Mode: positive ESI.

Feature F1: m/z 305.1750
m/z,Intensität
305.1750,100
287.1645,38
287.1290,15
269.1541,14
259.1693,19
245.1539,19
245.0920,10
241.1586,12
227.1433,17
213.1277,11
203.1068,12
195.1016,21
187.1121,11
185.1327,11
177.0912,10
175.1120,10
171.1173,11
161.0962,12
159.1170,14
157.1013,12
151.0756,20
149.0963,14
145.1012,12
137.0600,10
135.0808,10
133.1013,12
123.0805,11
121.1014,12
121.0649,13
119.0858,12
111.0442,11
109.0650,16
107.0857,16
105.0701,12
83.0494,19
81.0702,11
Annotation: Ion formula C18H25O4+; adduct and structure open. RT 468 s.
Assigned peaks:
  m/z 305.1750 precursor
  m/z 287.1645 C18H23O3+ (H2O lost)
  m/z 269.1541 C18H21O2+ (2 H2O lost)
  m/z 259.1693 C17H23O2+ (CH2O2 lost)
  m/z 245.1539 C16H21O2+ (C2H4O2 lost)
  m/z 241.1586 C17H21O+ (CH2O2 + H2O lost)
  m/z 227.1433 C16H19O+ (C2H6O3 lost)
  m/z 213.1277 C15H17O+ (C3H8O3 lost)
  m/z 203.1068 C13H15O2+ (C5H10O2 lost)
  m/z 195.1016 C11H15O3+ (C7H10O lost)
  m/z 187.1121 C13H15O+ (C5H10O3 lost)
  m/z 185.1327 C14H17+ (C4H8O4 lost)
  m/z 177.0912 C11H13O2+ (C7H12O2 lost)
  m/z 175.1120 C12H15O+ (C6H10O3 lost)
  m/z 171.1173 C13H15+ (C5H10O4 lost)
  m/z 161.0962 C11H13O+ (C7H12O3 lost)
  m/z 159.1170 C12H15+ (C6H10O4 lost)
  m/z 157.1013 C12H13+ (C6H12O4 lost)
  m/z 151.0756 C9H11O2+ (C9H14O2 lost)
  m/z 149.0963 C10H13O+ (C8H12O3 lost)
  m/z 137.0600 C8H9O2+ (C10H16O2 lost)
  m/z 135.0808 C9H11O+ (C9H14O3 lost)
  m/z 133.1013 C10H13+ (C8H12O4 lost)
  m/z 123.0805 C8H11O+ (C10H14O3 lost)
  m/z 121.1014 C9H13+ (C9H12O4 lost)
  m/z 121.0649 C8H9O+ (C10H16O3 lost)
  m/z 119.0858 C9H11+ (C9H14O4 lost)
  m/z 111.0442 C6H7O2+ (C12H18O2 lost)
  m/z 109.0650 C7H9O+ (C11H16O3 lost)
  m/z 107.0857 C8H11+ (C10H14O4 lost)
  m/z 105.0701 C8H9+
  m/z 83.0494 C5H7O+
  m/z 81.0702 C6H9+

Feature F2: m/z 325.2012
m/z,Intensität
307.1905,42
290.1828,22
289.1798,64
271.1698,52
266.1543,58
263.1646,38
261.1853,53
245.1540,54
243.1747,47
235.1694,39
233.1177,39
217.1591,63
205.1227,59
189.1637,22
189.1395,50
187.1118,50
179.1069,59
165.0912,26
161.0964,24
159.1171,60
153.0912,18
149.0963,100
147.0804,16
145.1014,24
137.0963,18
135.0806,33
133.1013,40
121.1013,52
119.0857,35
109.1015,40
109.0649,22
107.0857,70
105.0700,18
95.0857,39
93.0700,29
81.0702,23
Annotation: Ion formula C18H29O5+; adduct and structure open. RT 468 s.
Assigned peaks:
  m/z 307.1905 C18H27O4+ (H2O lost)
  m/z 289.1798 C18H25O3+ (2 H2O lost)
  m/z 271.1698 C18H23O2+ (3 H2O lost)
  m/z 263.1646 C16H23O3+ (C2H6O2 lost)
  m/z 261.1853 C17H25O2+ (CH2O2 + H2O lost)
  m/z 245.1540 C16H21O2+ (C2H8O3 lost)
  m/z 243.1747 C17H23O+ (CH6O4 lost)
  m/z 235.1694 C15H23O2+ (C3H6O3 lost)
  m/z 217.1591 C15H21O+ (C3H8O4 lost)
  m/z 205.1227 C13H17O2+ (C5H12O3 lost)
  m/z 189.1637 C14H21+ (C4H8O5 lost)
  m/z 179.1069 C11H15O2+ (C7H14O3 lost)
  m/z 165.0912 C10H13O2+ (C8H16O3 lost)
  m/z 161.0964 C11H13O+ (C7H16O4 lost)
  m/z 159.1171 C12H15+ (C6H14O5 lost)
  m/z 153.0912 C9H13O2+ (C9H16O3 lost)
  m/z 149.0963 C10H13O+ (C8H16O4 lost)
  m/z 147.0804 C10H11O+ (C8H18O4 lost)
  m/z 137.0963 C9H13O+ (C9H16O4 lost)
  m/z 135.0806 C9H11O+ (C9H18O4 lost)
  m/z 133.1013 C10H13+ (C8H16O5 lost)
  m/z 121.1013 C9H13+
  m/z 119.0857 C9H11+
  m/z 109.1015 C8H13+
  m/z 109.0649 C7H9O+
  m/z 107.0857 C8H11+
  m/z 105.0700 C8H9+
  m/z 95.0857 C7H11+
  m/z 93.0700 C7H9+
  m/z 81.0702 C6H9+

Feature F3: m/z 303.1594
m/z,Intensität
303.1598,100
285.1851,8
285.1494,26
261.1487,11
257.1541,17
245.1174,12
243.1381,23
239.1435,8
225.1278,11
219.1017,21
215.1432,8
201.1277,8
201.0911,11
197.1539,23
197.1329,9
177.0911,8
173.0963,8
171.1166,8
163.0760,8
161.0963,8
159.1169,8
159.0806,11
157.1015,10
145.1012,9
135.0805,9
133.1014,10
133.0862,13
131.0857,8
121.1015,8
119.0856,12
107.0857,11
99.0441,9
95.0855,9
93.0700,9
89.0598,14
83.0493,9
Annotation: Ion formula C18H23O4+; adduct and structure open. RT 468 s.
Assigned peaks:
  m/z 303.1598 precursor
  m/z 285.1494 C18H21O3+ (H2O lost)
  m/z 261.1487 C16H21O3+ (C2H2O lost)
  m/z 257.1541 C17H21O2+ (CH2O2 lost)
  m/z 245.1174 C15H17O3+ (C3H6O lost)
  m/z 243.1381 C16H19O2+ (C2H4O2 lost)
  m/z 239.1435 C17H19O+ (CH2O2 + H2O lost)
  m/z 225.1278 C16H17O+ (C2H6O3 lost)
  m/z 219.1017 C13H15O3+ (C5H8O lost)
  m/z 215.1432 C15H19O+ (C3H4O3 lost)
  m/z 201.1277 C14H17O+ (C4H6O3 lost)
  m/z 201.0911 C13H13O2+ (C5H10O2 lost)
  m/z 197.1329 C15H17+ (C3H6O4 lost)
  m/z 177.0911 C11H13O2+ (C7H10O2 lost)
  m/z 173.0963 C12H13O+ (C6H10O3 lost)
  m/z 171.1166 C13H15+ (C5H8O4 lost)
  m/z 163.0760 C10H11O2+ (C8H12O2 lost)
  m/z 161.0963 C11H13O+ (C7H10O3 lost)
  m/z 159.1169 C12H15+ (C6H8O4 lost)
  m/z 159.0806 C11H11O+ (C7H12O3 lost)
  m/z 157.1015 C12H13+ (C6H10O4 lost)
  m/z 135.0805 C9H11O+ (C9H12O3 lost)
  m/z 133.1014 C10H13+ (C8H10O4 lost)
  m/z 131.0857 C10H11+ (C8H12O4 lost)
  m/z 121.1015 C9H13+ (C9H10O4 lost)
  m/z 119.0856 C9H11+ (C9H12O4 lost)
  m/z 107.0857 C8H11+ (C10H12O4 lost)
  m/z 99.0441 C5H7O2+
  m/z 95.0855 C7H11+
  m/z 93.0700 C7H9+
  m/z 83.0493 C5H7O+

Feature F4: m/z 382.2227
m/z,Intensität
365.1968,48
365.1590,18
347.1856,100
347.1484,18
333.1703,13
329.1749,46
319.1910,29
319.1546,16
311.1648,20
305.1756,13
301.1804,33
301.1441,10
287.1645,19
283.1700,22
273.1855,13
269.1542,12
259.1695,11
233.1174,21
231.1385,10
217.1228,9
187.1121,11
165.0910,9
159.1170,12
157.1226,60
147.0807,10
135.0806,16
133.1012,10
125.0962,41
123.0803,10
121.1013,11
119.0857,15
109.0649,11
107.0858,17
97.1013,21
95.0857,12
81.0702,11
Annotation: Ion C20H32NO6+, likely [M+NH4]+ of C20H28O6; structure open. RT 469 s.
Assigned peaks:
  m/z 365.1968 C20H29O6+ (NH3 lost)
  m/z 347.1856 C20H27O5+ (H2O + NH3 lost)
  m/z 333.1703 C19H25O5+ (CH7NO lost)
  m/z 329.1749 C20H25O4+ (2 H2O + NH3 lost)
  m/z 319.1910 C19H27O4+ (CH5NO2 lost)
  m/z 319.1546 C18H23O5+ (C2H9NO lost)
  m/z 311.1648 C20H23O3+ (H9NO3 lost)
  m/z 305.1756 C18H25O4+ (C2H7NO2 lost)
  m/z 301.1804 C19H25O3+ (CH7NO3 lost)
  m/z 301.1441 C18H21O4+ (C2H11NO2 lost)
  m/z 287.1645 C18H23O3+ (C2H9NO3 lost)
  m/z 283.1700 C19H23O2+ (CH9NO4 lost)
  m/z 273.1855 C18H25O2+ (C2H7NO4 lost)
  m/z 269.1542 C18H21O2+ (C2H11NO4 lost)
  m/z 259.1695 C17H23O2+ (C3H9NO4 lost)
  m/z 233.1174 C14H17O3+ (C6H15NO3 lost)
  m/z 231.1385 C15H19O2+ (C5H13NO4 lost)
  m/z 217.1228 C14H17O2+ (C6H15NO4 lost)
  m/z 187.1121 C13H15O+ (C7H17NO5 lost)
  m/z 165.0910 C10H13O2+
  m/z 159.1170 C12H15+
  m/z 157.1226 C9H17O2+
  m/z 147.0807 C10H11O+
  m/z 135.0806 C9H11O+
  m/z 133.1012 C10H13+
  m/z 125.0962 C8H13O+
  m/z 123.0803 C8H11O+
  m/z 121.1013 C9H13+
  m/z 119.0857 C9H11+
  m/z 109.0649 C7H9O+
  m/z 107.0858 C8H11+
  m/z 97.1013 C7H13+
  m/z 95.0857 C7H11+
  m/z 81.0702 C6H9+

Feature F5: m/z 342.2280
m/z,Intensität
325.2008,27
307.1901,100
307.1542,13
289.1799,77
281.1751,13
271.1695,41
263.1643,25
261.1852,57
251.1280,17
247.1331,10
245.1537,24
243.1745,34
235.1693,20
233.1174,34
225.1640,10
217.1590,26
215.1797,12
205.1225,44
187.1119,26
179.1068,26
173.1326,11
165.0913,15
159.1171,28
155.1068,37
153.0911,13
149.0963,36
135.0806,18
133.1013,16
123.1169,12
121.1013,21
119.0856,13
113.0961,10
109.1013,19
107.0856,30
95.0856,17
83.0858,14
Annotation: Ion formula C18H32NO5+; adduct and structure open. RT 470 s.
Assigned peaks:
  m/z 325.2008 C18H29O5+ (NH3 lost)
  m/z 307.1901 C18H27O4+ (H2O + NH3 lost)
  m/z 289.1799 C18H25O3+ (2 H2O + NH3 lost)
  m/z 281.1751 C16H25O4+ (C2H7NO lost)
  m/z 271.1695 C18H23O2+ (H9NO3 lost)
  m/z 263.1643 C16H23O3+ (C2H9NO2 lost)
  m/z 261.1852 C17H25O2+ (CH7NO3 lost)
  m/z 247.1331 C15H19O3+ (C3H13NO2 lost)
  m/z 245.1537 C16H21O2+ (C2H11NO3 lost)
  m/z 243.1745 C17H23O+ (CH9NO4 lost)
  m/z 235.1693 C15H23O2+ (C3H9NO3 lost)
  m/z 225.1640 C17H21+ (CH11NO5 lost)
  m/z 217.1590 C15H21O+ (C3H11NO4 lost)
  m/z 215.1797 C16H23+ (C2H9NO5 lost)
  m/z 187.1119 C13H15O+ (C5H17NO4 lost)
  m/z 179.1068 C11H15O2+ (C7H17NO3 lost)
  m/z 173.1326 C13H17+ (C5H15NO5 lost)
  m/z 165.0913 C10H13O2+ (C8H19NO3 lost)
  m/z 159.1171 C12H15+ (C6H17NO5 lost)
  m/z 155.1068 C9H15O2+ (C9H17NO3 lost)
  m/z 153.0911 C9H13O2+ (C9H19NO3 lost)
  m/z 149.0963 C10H13O+ (C8H19NO4 lost)
  m/z 135.0806 C9H11O+
  m/z 133.1013 C10H13+
  m/z 123.1169 C9H15+
  m/z 121.1013 C9H13+
  m/z 119.0856 C9H11+
  m/z 113.0961 C7H13O+
  m/z 109.1013 C8H13+
  m/z 107.0856 C8H11+
  m/z 95.0856 C7H11+
  m/z 83.0858 C6H11+

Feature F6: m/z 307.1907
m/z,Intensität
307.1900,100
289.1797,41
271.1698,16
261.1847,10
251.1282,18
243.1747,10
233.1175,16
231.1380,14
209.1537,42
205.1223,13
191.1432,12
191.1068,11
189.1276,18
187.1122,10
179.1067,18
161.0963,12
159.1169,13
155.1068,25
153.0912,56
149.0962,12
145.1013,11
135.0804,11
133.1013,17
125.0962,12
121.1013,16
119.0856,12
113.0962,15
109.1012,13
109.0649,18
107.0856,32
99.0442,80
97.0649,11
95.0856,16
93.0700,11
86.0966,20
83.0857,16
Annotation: Formula only (level 4): ion C18H27O4+; adduct uncertain. Possibly an in-source product of F2. RT 471 s.
Assigned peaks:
  m/z 307.1900 precursor
  m/z 289.1797 C18H25O3+ (H2O lost)
  m/z 271.1698 C18H23O2+ (2 H2O lost)
  m/z 261.1847 C17H25O2+ (CH2O2 lost)
  m/z 251.1282 C14H19O4+ (C4H8 lost)
  m/z 243.1747 C17H23O+ (CH2O2 + H2O lost)
  m/z 233.1175 C14H17O3+ (C4H10O lost)
  m/z 231.1380 C15H19O2+ (C3H8O2 lost)
  m/z 209.1537 C13H21O2+ (C5H6O2 lost)
  m/z 205.1223 C13H17O2+ (C5H10O2 lost)
  m/z 191.1432 C13H19O+ (C5H8O3 lost)
  m/z 191.1068 C12H15O2+ (C6H12O2 lost)
  m/z 189.1276 C13H17O+ (C5H10O3 lost)
  m/z 187.1122 C13H15O+ (C5H12O3 lost)
  m/z 179.1067 C11H15O2+ (C7H12O2 lost)
  m/z 161.0963 C11H13O+ (C7H14O3 lost)
  m/z 159.1169 C12H15+ (C6H12O4 lost)
  m/z 155.1068 C9H15O2+ (C9H12O2 lost)
  m/z 153.0912 C9H13O2+ (C9H14O2 lost)
  m/z 149.0962 C10H13O+ (C8H14O3 lost)
  m/z 135.0804 C9H11O+ (C9H16O3 lost)
  m/z 133.1013 C10H13+ (C8H14O4 lost)
  m/z 125.0962 C8H13O+ (C10H14O3 lost)
  m/z 121.1013 C9H13+ (C9H14O4 lost)
  m/z 119.0856 C9H11+ (C9H16O4 lost)
  m/z 113.0962 C7H13O+ (C11H14O3 lost)
  m/z 109.1012 C8H13+ (C10H14O4 lost)
  m/z 109.0649 C7H9O+ (C11H18O3 lost)
  m/z 107.0856 C8H11+
  m/z 99.0442 C5H7O2+
  m/z 97.0649 C6H9O+
  m/z 95.0856 C7H11+
  m/z 93.0700 C7H9+
  m/z 83.0857 C6H11+

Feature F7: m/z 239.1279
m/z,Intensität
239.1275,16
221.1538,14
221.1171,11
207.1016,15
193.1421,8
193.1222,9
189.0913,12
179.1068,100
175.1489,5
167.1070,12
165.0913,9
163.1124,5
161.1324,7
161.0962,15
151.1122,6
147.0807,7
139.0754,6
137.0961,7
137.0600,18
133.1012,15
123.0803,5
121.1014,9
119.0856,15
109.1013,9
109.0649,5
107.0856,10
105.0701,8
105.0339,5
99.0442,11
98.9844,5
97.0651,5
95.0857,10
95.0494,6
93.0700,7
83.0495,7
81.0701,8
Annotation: Ion C13H19O4+, likely [M+H]+ of C13H18O4; structure open. RT 473 s.
Assigned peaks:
  m/z 239.1275 precursor
  m/z 221.1171 C13H17O3+ (H2O lost)
  m/z 207.1016 C12H15O3+ (CH4O lost)
  m/z 193.1222 C12H17O2+ (CH2O2 lost)
  m/z 189.0913 C12H13O2+ (CH6O2 lost)
  m/z 179.1068 C11H15O2+ (C2H4O2 lost)
  m/z 167.1070 C10H15O2+ (C3H4O2 lost)
  m/z 165.0913 C10H13O2+ (C3H6O2 lost)
  m/z 163.1124 C11H15O+ (C2H4O3 lost)
  m/z 161.1324 C12H17+ (CH2O4 lost)
  m/z 161.0962 C11H13O+ (C2H6O3 lost)
  m/z 151.1122 C10H15O+ (C3H4O3 lost)
  m/z 147.0807 C10H11O+ (C3H8O3 lost)
  m/z 139.0754 C8H11O2+ (C5H8O2 lost)
  m/z 137.0961 C9H13O+ (C4H6O3 lost)
  m/z 137.0600 C8H9O2+ (C5H10O2 lost)
  m/z 133.1012 C10H13+ (C3H6O4 lost)
  m/z 123.0803 C8H11O+ (C5H8O3 lost)
  m/z 121.1014 C9H13+ (C4H6O4 lost)
  m/z 119.0856 C9H11+ (C4H8O4 lost)
  m/z 109.1013 C8H13+ (C5H6O4 lost)
  m/z 109.0649 C7H9O+ (C6H10O3 lost)
  m/z 107.0856 C8H11+ (C5H8O4 lost)
  m/z 105.0701 C8H9+ (C5H10O4 lost)
  m/z 105.0339 C7H5O+ (C6H14O3 lost)
  m/z 99.0442 C5H7O2+ (C8H12O2 lost)
  m/z 97.0651 C6H9O+ (C7H10O3 lost)
  m/z 95.0857 C7H11+ (C6H8O4 lost)
  m/z 95.0494 C6H7O+ (C7H12O3 lost)
  m/z 93.0700 C7H9+ (C6H10O4 lost)
  m/z 83.0495 C5H7O+ (C8H12O3 lost)
  m/z 81.0701 C6H9+ (C7H10O4 lost)

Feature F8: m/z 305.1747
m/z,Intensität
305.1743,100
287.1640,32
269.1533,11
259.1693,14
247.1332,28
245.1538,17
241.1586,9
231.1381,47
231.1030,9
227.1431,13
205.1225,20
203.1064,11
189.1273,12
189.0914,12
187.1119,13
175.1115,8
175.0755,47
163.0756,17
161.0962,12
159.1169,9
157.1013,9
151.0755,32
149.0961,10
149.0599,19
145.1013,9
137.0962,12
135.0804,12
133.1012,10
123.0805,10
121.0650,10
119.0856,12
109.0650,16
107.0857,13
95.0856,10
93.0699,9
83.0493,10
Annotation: Ion formula C18H25O4+; adduct and structure open. RT 474 s.
Assigned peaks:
  m/z 305.1743 precursor
  m/z 287.1640 C18H23O3+ (H2O lost)
  m/z 269.1533 C18H21O2+ (2 H2O lost)
  m/z 259.1693 C17H23O2+ (CH2O2 lost)
  m/z 247.1332 C15H19O3+ (C3H6O lost)
  m/z 245.1538 C16H21O2+ (C2H4O2 lost)
  m/z 241.1586 C17H21O+ (CH2O2 + H2O lost)
  m/z 231.1381 C15H19O2+ (C3H6O2 lost)
  m/z 227.1431 C16H19O+ (C2H6O3 lost)
  m/z 205.1225 C13H17O2+ (C5H8O2 lost)
  m/z 203.1064 C13H15O2+ (C5H10O2 lost)
  m/z 189.1273 C13H17O+ (C5H8O3 lost)
  m/z 189.0914 C12H13O2+ (C6H12O2 lost)
  m/z 187.1119 C13H15O+ (C5H10O3 lost)
  m/z 175.1115 C12H15O+ (C6H10O3 lost)
  m/z 175.0755 C11H11O2+ (C7H14O2 lost)
  m/z 163.0756 C10H11O2+ (C8H14O2 lost)
  m/z 161.0962 C11H13O+ (C7H12O3 lost)
  m/z 159.1169 C12H15+ (C6H10O4 lost)
  m/z 157.1013 C12H13+ (C6H12O4 lost)
  m/z 151.0755 C9H11O2+ (C9H14O2 lost)
  m/z 149.0961 C10H13O+ (C8H12O3 lost)
  m/z 149.0599 C9H9O2+ (C9H16O2 lost)
  m/z 137.0962 C9H13O+ (C9H12O3 lost)
  m/z 135.0804 C9H11O+ (C9H14O3 lost)
  m/z 133.1012 C10H13+ (C8H12O4 lost)
  m/z 123.0805 C8H11O+ (C10H14O3 lost)
  m/z 121.0650 C8H9O+ (C10H16O3 lost)
  m/z 119.0856 C9H11+ (C9H14O4 lost)
  m/z 109.0650 C7H9O+ (C11H16O3 lost)
  m/z 107.0857 C8H11+ (C10H14O4 lost)
  m/z 95.0856 C7H11+
  m/z 93.0699 C7H9+
  m/z 83.0493 C5H7O+

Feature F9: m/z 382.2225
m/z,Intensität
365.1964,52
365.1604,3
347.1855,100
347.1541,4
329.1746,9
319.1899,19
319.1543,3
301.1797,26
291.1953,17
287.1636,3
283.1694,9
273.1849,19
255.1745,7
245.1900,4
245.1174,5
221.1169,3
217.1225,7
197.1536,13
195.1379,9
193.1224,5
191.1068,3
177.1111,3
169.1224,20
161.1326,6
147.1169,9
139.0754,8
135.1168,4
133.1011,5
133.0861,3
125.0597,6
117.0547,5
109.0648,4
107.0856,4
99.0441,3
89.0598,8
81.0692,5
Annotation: Ion C20H32NO6+, likely [M+NH4]+ of C20H28O6; structure open. RT 475 s.
Assigned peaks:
  m/z 365.1964 C20H29O6+ (NH3 lost)
  m/z 347.1855 C20H27O5+ (H2O + NH3 lost)
  m/z 329.1746 C20H25O4+ (2 H2O + NH3 lost)
  m/z 319.1899 C19H27O4+ (CH5NO2 lost)
  m/z 301.1797 C19H25O3+ (CH7NO3 lost)
  m/z 291.1953 C18H27O3+ (C2H5NO3 lost)
  m/z 283.1694 C19H23O2+ (CH9NO4 lost)
  m/z 273.1849 C18H25O2+ (C2H7NO4 lost)
  m/z 255.1745 C18H23O+ (C2H9NO5 lost)
  m/z 245.1900 C17H25O+ (C3H7NO5 lost)
  m/z 217.1225 C14H17O2+ (C6H15NO4 lost)
  m/z 197.1536 C12H21O2+ (C8H11NO4 lost)
  m/z 195.1379 C12H19O2+ (C8H13NO4 lost)
  m/z 193.1224 C12H17O2+ (C8H15NO4 lost)
  m/z 169.1224 C10H17O2+
  m/z 161.1326 C12H17+
  m/z 147.1169 C11H15+
  m/z 139.0754 C8H11O2+
  m/z 135.1168 C10H15+
  m/z 133.1011 C10H13+
  m/z 125.0597 C7H9O2+
  m/z 117.0547 C5H9O3+
  m/z 89.0598 C4H9O2+
  m/z 81.0692 C6H9+

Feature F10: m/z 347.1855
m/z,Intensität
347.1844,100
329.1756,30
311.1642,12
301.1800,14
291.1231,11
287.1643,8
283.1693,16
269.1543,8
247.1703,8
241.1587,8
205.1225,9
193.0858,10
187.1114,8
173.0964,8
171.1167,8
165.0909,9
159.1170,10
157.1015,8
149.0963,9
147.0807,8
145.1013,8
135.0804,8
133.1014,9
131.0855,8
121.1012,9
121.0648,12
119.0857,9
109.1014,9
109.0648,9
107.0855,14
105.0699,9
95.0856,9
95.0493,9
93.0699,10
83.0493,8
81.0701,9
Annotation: Ion formula C20H27O5+; adduct and structure open. RT 475 s.
Assigned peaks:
  m/z 347.1844 precursor
  m/z 329.1756 C20H25O4+ (H2O lost)
  m/z 311.1642 C20H23O3+ (2 H2O lost)
  m/z 301.1800 C19H25O3+ (CH2O2 lost)
  m/z 291.1231 C16H19O5+ (C4H8 lost)
  m/z 287.1643 C18H23O3+ (C2H4O2 lost)
  m/z 283.1693 C19H23O2+ (CH2O2 + H2O lost)
  m/z 269.1543 C18H21O2+ (C2H6O3 lost)
  m/z 247.1703 C16H23O2+ (C4H4O3 lost)
  m/z 241.1587 C17H21O+ (C3H6O4 lost)
  m/z 205.1225 C13H17O2+ (C7H10O3 lost)
  m/z 193.0858 C11H13O3+ (C9H14O2 lost)
  m/z 187.1114 C13H15O+ (C7H12O4 lost)
  m/z 173.0964 C12H13O+ (C8H14O4 lost)
  m/z 171.1167 C13H15+ (C7H12O5 lost)
  m/z 165.0909 C10H13O2+ (C10H14O3 lost)
  m/z 159.1170 C12H15+ (C8H12O5 lost)
  m/z 157.1015 C12H13+ (C8H14O5 lost)
  m/z 149.0963 C10H13O+ (C10H14O4 lost)
  m/z 147.0807 C10H11O+
  m/z 135.0804 C9H11O+
  m/z 133.1014 C10H13+
  m/z 131.0855 C10H11+
  m/z 121.1012 C9H13+
  m/z 121.0648 C8H9O+
  m/z 119.0857 C9H11+
  m/z 109.1014 C8H13+
  m/z 109.0648 C7H9O+
  m/z 107.0855 C8H11+
  m/z 105.0699 C8H9+
  m/z 95.0856 C7H11+
  m/z 95.0493 C6H7O+
  m/z 93.0699 C7H9+
  m/z 83.0493 C5H7O+
  m/z 81.0701 C6H9+

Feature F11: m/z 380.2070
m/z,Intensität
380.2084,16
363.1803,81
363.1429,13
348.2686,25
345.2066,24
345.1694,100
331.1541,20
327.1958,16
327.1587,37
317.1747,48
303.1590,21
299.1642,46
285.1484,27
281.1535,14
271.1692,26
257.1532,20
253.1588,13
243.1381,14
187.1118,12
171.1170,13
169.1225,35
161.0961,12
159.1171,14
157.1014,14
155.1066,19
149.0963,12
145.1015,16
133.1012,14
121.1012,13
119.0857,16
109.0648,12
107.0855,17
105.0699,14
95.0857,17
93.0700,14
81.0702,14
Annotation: Ion C20H30NO6+, likely [M+NH4]+ of C20H26O6; structure open. RT 477 s.
Assigned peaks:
  m/z 380.2084 precursor
  m/z 363.1803 C20H27O6+ (NH3 lost)
  m/z 345.1694 C20H25O5+ (H2O + NH3 lost)
  m/z 331.1541 C19H23O5+ (CH7NO lost)
  m/z 327.1587 C20H23O4+ (2 H2O + NH3 lost)
  m/z 317.1747 C19H25O4+ (CH5NO2 lost)
  m/z 303.1590 C18H23O4+ (C2H7NO2 lost)
  m/z 299.1642 C19H23O3+ (CH7NO3 lost)
  m/z 285.1484 C18H21O3+ (C2H9NO3 lost)
  m/z 281.1535 C19H21O2+ (CH9NO4 lost)
  m/z 271.1692 C18H23O2+ (C2H7NO4 lost)
  m/z 257.1532 C17H21O2+ (C3H9NO4 lost)
  m/z 253.1588 C18H21O+ (C2H9NO5 lost)
  m/z 243.1381 C16H19O2+ (C4H11NO4 lost)
  m/z 187.1118 C13H15O+ (C7H15NO5 lost)
  m/z 171.1170 C13H15+
  m/z 169.1225 C10H17O2+
  m/z 161.0961 C11H13O+
  m/z 159.1171 C12H15+
  m/z 157.1014 C12H13+
  m/z 155.1066 C9H15O2+
  m/z 149.0963 C10H13O+
  m/z 133.1012 C10H13+
  m/z 121.1012 C9H13+
  m/z 119.0857 C9H11+
  m/z 109.0648 C7H9O+
  m/z 107.0855 C8H11+
  m/z 105.0699 C8H9+
  m/z 95.0857 C7H11+
  m/z 93.0700 C7H9+
  m/z 81.0702 C6H9+

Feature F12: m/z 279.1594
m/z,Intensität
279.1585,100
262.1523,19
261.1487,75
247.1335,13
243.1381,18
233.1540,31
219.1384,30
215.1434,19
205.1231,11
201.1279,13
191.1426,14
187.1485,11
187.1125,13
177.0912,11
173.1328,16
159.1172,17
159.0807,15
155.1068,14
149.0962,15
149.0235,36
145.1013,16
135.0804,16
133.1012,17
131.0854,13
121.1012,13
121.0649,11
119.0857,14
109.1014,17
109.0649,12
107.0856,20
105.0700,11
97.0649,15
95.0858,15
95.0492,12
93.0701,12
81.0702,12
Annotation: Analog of parthenolide (C=C1C(=O)OC2C1CCC(C)=CCCC1(C)OC21); mass difference +30.0106, +CH2O. Formula C16H22O4, [M+H]+. The formula is firmer than the structure. RT 477 s.
Assigned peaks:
  m/z 279.1585 precursor
  m/z 261.1487 C16H21O3+ (H2O lost)
  m/z 243.1381 C16H19O2+ (2 H2O lost)
  m/z 233.1540 C15H21O2+ (CH2O2 lost)
  m/z 219.1384 C14H19O2+ (C2H4O2 lost)
  m/z 215.1434 C15H19O+ (CH2O2 + H2O lost)
  m/z 205.1231 C13H17O2+ (C3H6O2 lost)
  m/z 201.1279 C14H17O+ (C2H6O3 lost)
  m/z 191.1426 C13H19O+ (C3H4O3 lost)
  m/z 187.1485 C14H19+ (C2H4O4 lost)
  m/z 187.1125 C13H15O+ (C3H8O3 lost)
  m/z 177.0912 C11H13O2+ (C5H10O2 lost)
  m/z 159.1172 C12H15+ (C4H8O4 lost)
  m/z 159.0807 C11H11O+ (C5H12O3 lost)
  m/z 149.0962 C10H13O+ (C6H10O3 lost)
  m/z 135.0804 C9H11O+ (C7H12O3 lost)
  m/z 133.1012 C10H13+ (C6H10O4 lost)
  m/z 131.0854 C10H11+ (C6H12O4 lost)
  m/z 121.1012 C9H13+ (C7H10O4 lost)
  m/z 121.0649 C8H9O+ (C8H14O3 lost)
  m/z 119.0857 C9H11+ (C7H12O4 lost)
  m/z 109.1014 C8H13+ (C8H10O4 lost)
  m/z 109.0649 C7H9O+ (C9H14O3 lost)
  m/z 107.0856 C8H11+ (C8H12O4 lost)
  m/z 105.0700 C8H9+ (C8H14O4 lost)
  m/z 97.0649 C6H9O+ (C10H14O3 lost)
  m/z 95.0858 C7H11+ (C9H12O4 lost)
  m/z 93.0701 C7H9+ (C9H14O4 lost)
  m/z 81.0702 C6H9+ (C10H14O4 lost)

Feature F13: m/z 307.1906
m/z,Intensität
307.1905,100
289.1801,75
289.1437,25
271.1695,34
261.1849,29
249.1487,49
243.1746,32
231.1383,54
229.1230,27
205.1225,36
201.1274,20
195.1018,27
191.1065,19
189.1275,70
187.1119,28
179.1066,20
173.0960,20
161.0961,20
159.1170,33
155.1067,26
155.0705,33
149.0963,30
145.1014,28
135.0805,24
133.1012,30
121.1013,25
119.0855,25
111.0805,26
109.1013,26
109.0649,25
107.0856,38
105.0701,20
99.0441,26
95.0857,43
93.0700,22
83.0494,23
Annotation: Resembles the [M+H-2H2O]+ spectrum of Dihydroartemisinin (CC1CCC2C(C)C(O)OC3OC4(C)CCC1C32OO4, m/z 249.1485); the precursor differs by +C3H6O. That gives C18H27O4+. Treat the relationship as a lead only. RT 477 s.
Assigned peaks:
  m/z 307.1905 precursor
  m/z 289.1801 C18H25O3+ (H2O lost)
  m/z 271.1695 C18H23O2+ (2 H2O lost)
  m/z 261.1849 C17H25O2+ (CH2O2 lost)
  m/z 249.1487 C15H21O3+ (C3H6O lost)
  m/z 243.1746 C17H23O+ (CH2O2 + H2O lost)
  m/z 231.1383 C15H19O2+ (C3H8O2 lost)
  m/z 205.1225 C13H17O2+ (C5H10O2 lost)
  m/z 201.1274 C14H17O+ (C4H10O3 lost)
  m/z 195.1018 C11H15O3+ (C7H12O lost)
  m/z 191.1065 C12H15O2+ (C6H12O2 lost)
  m/z 189.1275 C13H17O+ (C5H10O3 lost)
  m/z 179.1066 C11H15O2+ (C7H12O2 lost)
  m/z 173.0960 C12H13O+ (C6H14O3 lost)
  m/z 161.0961 C11H13O+ (C7H14O3 lost)
  m/z 155.1067 C9H15O2+ (C9H12O2 lost)
  m/z 149.0963 C10H13O+ (C8H14O3 lost)
  m/z 135.0805 C9H11O+ (C9H16O3 lost)
  m/z 133.1012 C10H13+ (C8H14O4 lost)
  m/z 121.1013 C9H13+ (C9H14O4 lost)
  m/z 119.0855 C9H11+ (C9H16O4 lost)
  m/z 109.0649 C7H9O+ (C11H18O3 lost)
  m/z 107.0856 C8H11+
  m/z 105.0701 C8H9+
  m/z 95.0857 C7H11+
  m/z 93.0700 C7H9+
  m/z 83.0494 C5H7O+

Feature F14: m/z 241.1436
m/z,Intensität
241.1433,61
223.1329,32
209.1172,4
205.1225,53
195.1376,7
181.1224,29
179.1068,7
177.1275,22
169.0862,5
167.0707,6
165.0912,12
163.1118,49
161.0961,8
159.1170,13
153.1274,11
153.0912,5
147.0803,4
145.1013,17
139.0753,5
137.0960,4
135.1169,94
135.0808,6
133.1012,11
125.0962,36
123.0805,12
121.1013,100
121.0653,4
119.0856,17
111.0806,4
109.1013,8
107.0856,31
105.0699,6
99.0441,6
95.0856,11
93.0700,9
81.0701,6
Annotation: Ion C13H21O4+, likely [M+H]+ of C13H20O4; structure open. RT 479 s.
Assigned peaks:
  m/z 241.1433 precursor
  m/z 223.1329 C13H19O3+ (H2O lost)
  m/z 209.1172 C12H17O3+ (CH4O lost)
  m/z 205.1225 C13H17O2+ (2 H2O lost)
  m/z 195.1376 C12H19O2+ (CH2O2 lost)
  m/z 181.1224 C11H17O2+ (C2H4O2 lost)
  m/z 179.1068 C11H15O2+ (C2H6O2 lost)
  m/z 177.1275 C12H17O+ (CH2O2 + H2O lost)
  m/z 169.0862 C9H13O3+ (C4H8O lost)
  m/z 167.0707 C9H11O3+ (C4H10O lost)
  m/z 165.0912 C10H13O2+ (C3H8O2 lost)
  m/z 163.1118 C11H15O+ (C2H6O3 lost)
  m/z 161.0961 C11H13O+ (C2H8O3 lost)
  m/z 159.1170 C12H15+ (CH6O4 lost)
  m/z 153.1274 C10H17O+ (C3H4O3 lost)
  m/z 153.0912 C9H13O2+ (C4H8O2 lost)
  m/z 139.0753 C8H11O2+ (C5H10O2 lost)
  m/z 135.1169 C10H15+ (C3H6O4 lost)
  m/z 135.0808 C9H11O+ (C4H10O3 lost)
  m/z 133.1012 C10H13+ (C3H8O4 lost)
  m/z 125.0962 C8H13O+ (C5H8O3 lost)
  m/z 123.0805 C8H11O+ (C5H10O3 lost)
  m/z 121.1013 C9H13+ (C4H8O4 lost)
  m/z 119.0856 C9H11+ (C4H10O4 lost)
  m/z 109.1013 C8H13+ (C5H8O4 lost)
  m/z 107.0856 C8H11+ (C5H10O4 lost)
  m/z 105.0699 C8H9+ (C5H12O4 lost)
  m/z 99.0441 C5H7O2+ (C8H14O2 lost)
  m/z 95.0856 C7H11+ (C6H10O4 lost)
  m/z 93.0700 C7H9+ (C6H12O4 lost)
  m/z 81.0701 C6H9+ (C7H12O4 lost)

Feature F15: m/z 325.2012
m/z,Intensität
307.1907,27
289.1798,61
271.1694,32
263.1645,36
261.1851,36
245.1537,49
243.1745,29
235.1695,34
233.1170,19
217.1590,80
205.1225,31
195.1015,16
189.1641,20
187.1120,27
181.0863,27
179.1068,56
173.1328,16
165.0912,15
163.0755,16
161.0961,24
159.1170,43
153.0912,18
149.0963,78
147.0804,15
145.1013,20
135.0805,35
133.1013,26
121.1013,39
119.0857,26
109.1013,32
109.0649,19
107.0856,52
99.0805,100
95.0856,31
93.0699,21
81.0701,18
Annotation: Ion formula C18H29O5+; adduct and structure open. RT 480 s.
Assigned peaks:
  m/z 307.1907 C18H27O4+ (H2O lost)
  m/z 289.1798 C18H25O3+ (2 H2O lost)
  m/z 271.1694 C18H23O2+ (3 H2O lost)
  m/z 263.1645 C16H23O3+ (C2H6O2 lost)
  m/z 261.1851 C17H25O2+ (CH2O2 + H2O lost)
  m/z 245.1537 C16H21O2+ (C2H8O3 lost)
  m/z 243.1745 C17H23O+ (CH6O4 lost)
  m/z 235.1695 C15H23O2+ (C3H6O3 lost)
  m/z 217.1590 C15H21O+ (C3H8O4 lost)
  m/z 205.1225 C13H17O2+ (C5H12O3 lost)
  m/z 195.1015 C11H15O3+ (C7H14O2 lost)
  m/z 189.1641 C14H21+ (C4H8O5 lost)
  m/z 181.0863 C10H13O3+ (C8H16O2 lost)
  m/z 179.1068 C11H15O2+ (C7H14O3 lost)
  m/z 173.1328 C13H17+ (C5H12O5 lost)
  m/z 165.0912 C10H13O2+ (C8H16O3 lost)
  m/z 163.0755 C10H11O2+ (C8H18O3 lost)
  m/z 161.0961 C11H13O+ (C7H16O4 lost)
  m/z 159.1170 C12H15+ (C6H14O5 lost)
  m/z 153.0912 C9H13O2+ (C9H16O3 lost)
  m/z 149.0963 C10H13O+ (C8H16O4 lost)
  m/z 147.0804 C10H11O+ (C8H18O4 lost)
  m/z 135.0805 C9H11O+ (C9H18O4 lost)
  m/z 133.1013 C10H13+ (C8H16O5 lost)
  m/z 121.1013 C9H13+
  m/z 119.0857 C9H11+
  m/z 109.1013 C8H13+
  m/z 109.0649 C7H9O+
  m/z 107.0856 C8H11+
  m/z 99.0805 C6H11O+
  m/z 95.0856 C7H11+
  m/z 93.0699 C7H9+
  m/z 81.0701 C6H9+

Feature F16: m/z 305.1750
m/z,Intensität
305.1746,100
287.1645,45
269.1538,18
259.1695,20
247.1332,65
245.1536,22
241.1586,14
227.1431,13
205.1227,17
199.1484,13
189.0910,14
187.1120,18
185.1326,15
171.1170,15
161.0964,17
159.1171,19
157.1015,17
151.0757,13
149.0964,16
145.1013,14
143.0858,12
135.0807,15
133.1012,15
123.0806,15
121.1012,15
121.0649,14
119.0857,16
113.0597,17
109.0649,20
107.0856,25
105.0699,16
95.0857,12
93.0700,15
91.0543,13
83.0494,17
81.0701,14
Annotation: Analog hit: Dihydroartemisinin | CC1CCC2C(C)C(O)OC3OC4(C)CCC1C32OO4 | [M+H-2H2O]+ | delta +56.0262 | +C3H4O. That gives C18H25O4+. The link is tentative. RT 480 s.
Assigned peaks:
  m/z 305.1746 precursor
  m/z 287.1645 C18H23O3+ (H2O lost)
  m/z 269.1538 C18H21O2+ (2 H2O lost)
  m/z 259.1695 C17H23O2+ (CH2O2 lost)
  m/z 247.1332 C15H19O3+ (C3H6O lost)
  m/z 245.1536 C16H21O2+ (C2H4O2 lost)
  m/z 241.1586 C17H21O+ (CH2O2 + H2O lost)
  m/z 227.1431 C16H19O+ (C2H6O3 lost)
  m/z 205.1227 C13H17O2+ (C5H8O2 lost)
  m/z 189.0910 C12H13O2+ (C6H12O2 lost)
  m/z 187.1120 C13H15O+ (C5H10O3 lost)
  m/z 185.1326 C14H17+ (C4H8O4 lost)
  m/z 171.1170 C13H15+ (C5H10O4 lost)
  m/z 161.0964 C11H13O+ (C7H12O3 lost)
  m/z 157.1015 C12H13+ (C6H12O4 lost)
  m/z 151.0757 C9H11O2+ (C9H14O2 lost)
  m/z 149.0964 C10H13O+ (C8H12O3 lost)
  m/z 143.0858 C11H11+ (C7H14O4 lost)
  m/z 135.0807 C9H11O+ (C9H14O3 lost)
  m/z 133.1012 C10H13+ (C8H12O4 lost)
  m/z 123.0806 C8H11O+ (C10H14O3 lost)
  m/z 121.1012 C9H13+ (C9H12O4 lost)
  m/z 121.0649 C8H9O+ (C10H16O3 lost)
  m/z 119.0857 C9H11+ (C9H14O4 lost)
  m/z 109.0649 C7H9O+ (C11H16O3 lost)
  m/z 107.0856 C8H11+ (C10H14O4 lost)
  m/z 105.0699 C8H9+
  m/z 95.0857 C7H11+
  m/z 93.0700 C7H9+
  m/z 91.0543 C7H7+
  m/z 83.0494 C5H7O+
  m/z 81.0701 C6H9+

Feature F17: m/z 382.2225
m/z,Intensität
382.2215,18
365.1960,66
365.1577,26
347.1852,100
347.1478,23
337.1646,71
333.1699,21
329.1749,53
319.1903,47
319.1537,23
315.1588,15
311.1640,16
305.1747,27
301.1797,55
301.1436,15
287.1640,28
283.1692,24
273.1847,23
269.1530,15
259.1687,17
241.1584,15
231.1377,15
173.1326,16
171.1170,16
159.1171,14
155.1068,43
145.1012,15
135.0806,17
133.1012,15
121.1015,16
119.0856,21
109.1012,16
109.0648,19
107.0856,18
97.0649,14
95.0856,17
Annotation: Ion C20H32NO6+, likely [M+NH4]+ of C20H28O6; structure open. RT 481 s.
Assigned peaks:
  m/z 382.2215 precursor
  m/z 365.1960 C20H29O6+ (NH3 lost)
  m/z 347.1852 C20H27O5+ (H2O + NH3 lost)
  m/z 337.1646 C18H25O6+ (C2H7N lost)
  m/z 333.1699 C19H25O5+ (CH7NO lost)
  m/z 329.1749 C20H25O4+ (2 H2O + NH3 lost)
  m/z 319.1903 C19H27O4+ (CH5NO2 lost)
  m/z 319.1537 C18H23O5+ (C2H9NO lost)
  m/z 315.1588 C19H23O4+ (CH9NO2 lost)
  m/z 311.1640 C20H23O3+ (H9NO3 lost)
  m/z 305.1747 C18H25O4+ (C2H7NO2 lost)
  m/z 301.1797 C19H25O3+ (CH7NO3 lost)
  m/z 301.1436 C18H21O4+ (C2H11NO2 lost)
  m/z 287.1640 C18H23O3+ (C2H9NO3 lost)
  m/z 283.1692 C19H23O2+ (CH9NO4 lost)
  m/z 273.1847 C18H25O2+ (C2H7NO4 lost)
  m/z 269.1530 C18H21O2+ (C2H11NO4 lost)
  m/z 259.1687 C17H23O2+ (C3H9NO4 lost)
  m/z 241.1584 C17H21O+ (C3H11NO5 lost)
  m/z 231.1377 C15H19O2+ (C5H13NO4 lost)
  m/z 173.1326 C13H17+
  m/z 171.1170 C13H15+
  m/z 159.1171 C12H15+
  m/z 155.1068 C9H15O2+
  m/z 135.0806 C9H11O+
  m/z 133.1012 C10H13+
  m/z 121.1015 C9H13+
  m/z 119.0856 C9H11+
  m/z 109.1012 C8H13+
  m/z 109.0648 C7H9O+
  m/z 107.0856 C8H11+
  m/z 97.0649 C6H9O+
  m/z 95.0856 C7H11+

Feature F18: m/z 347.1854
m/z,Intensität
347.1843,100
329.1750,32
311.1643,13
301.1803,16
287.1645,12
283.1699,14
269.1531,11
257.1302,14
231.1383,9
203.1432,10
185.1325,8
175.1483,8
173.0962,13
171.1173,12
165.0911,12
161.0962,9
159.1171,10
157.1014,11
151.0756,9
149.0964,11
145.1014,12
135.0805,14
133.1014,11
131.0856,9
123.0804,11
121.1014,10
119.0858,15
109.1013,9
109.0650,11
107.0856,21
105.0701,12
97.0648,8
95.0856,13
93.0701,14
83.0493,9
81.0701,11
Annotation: Ion formula C20H27O5+; adduct and structure open. RT 482 s.
Assigned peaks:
  m/z 347.1843 precursor
  m/z 329.1750 C20H25O4+ (H2O lost)
  m/z 311.1643 C20H23O3+ (2 H2O lost)
  m/z 301.1803 C19H25O3+ (CH2O2 lost)
  m/z 287.1645 C18H23O3+ (C2H4O2 lost)
  m/z 283.1699 C19H23O2+ (CH2O2 + H2O lost)
  m/z 269.1531 C18H21O2+ (C2H6O3 lost)
  m/z 231.1383 C15H19O2+ (C5H8O3 lost)
  m/z 203.1432 C14H19O+ (C6H8O4 lost)
  m/z 185.1325 C14H17+ (C6H10O5 lost)
  m/z 175.1483 C13H19+ (C7H8O5 lost)
  m/z 173.0962 C12H13O+ (C8H14O4 lost)
  m/z 171.1173 C13H15+ (C7H12O5 lost)
  m/z 165.0911 C10H13O2+ (C10H14O3 lost)
  m/z 161.0962 C11H13O+ (C9H14O4 lost)
  m/z 159.1171 C12H15+ (C8H12O5 lost)
  m/z 157.1014 C12H13+ (C8H14O5 lost)
  m/z 151.0756 C9H11O2+ (C11H16O3 lost)
  m/z 149.0964 C10H13O+ (C10H14O4 lost)
  m/z 135.0805 C9H11O+
  m/z 133.1014 C10H13+
  m/z 131.0856 C10H11+
  m/z 123.0804 C8H11O+
  m/z 121.1014 C9H13+
  m/z 119.0858 C9H11+
  m/z 109.1013 C8H13+
  m/z 109.0650 C7H9O+
  m/z 107.0856 C8H11+
  m/z 105.0701 C8H9+
  m/z 97.0648 C6H9O+
  m/z 95.0856 C7H11+
  m/z 93.0701 C7H9+
  m/z 83.0493 C5H7O+
  m/z 81.0701 C6H9+

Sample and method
Source given for the study: Ocean Environmental Samples
MS platform: Q Exactive
Method: Q Exactive
Study: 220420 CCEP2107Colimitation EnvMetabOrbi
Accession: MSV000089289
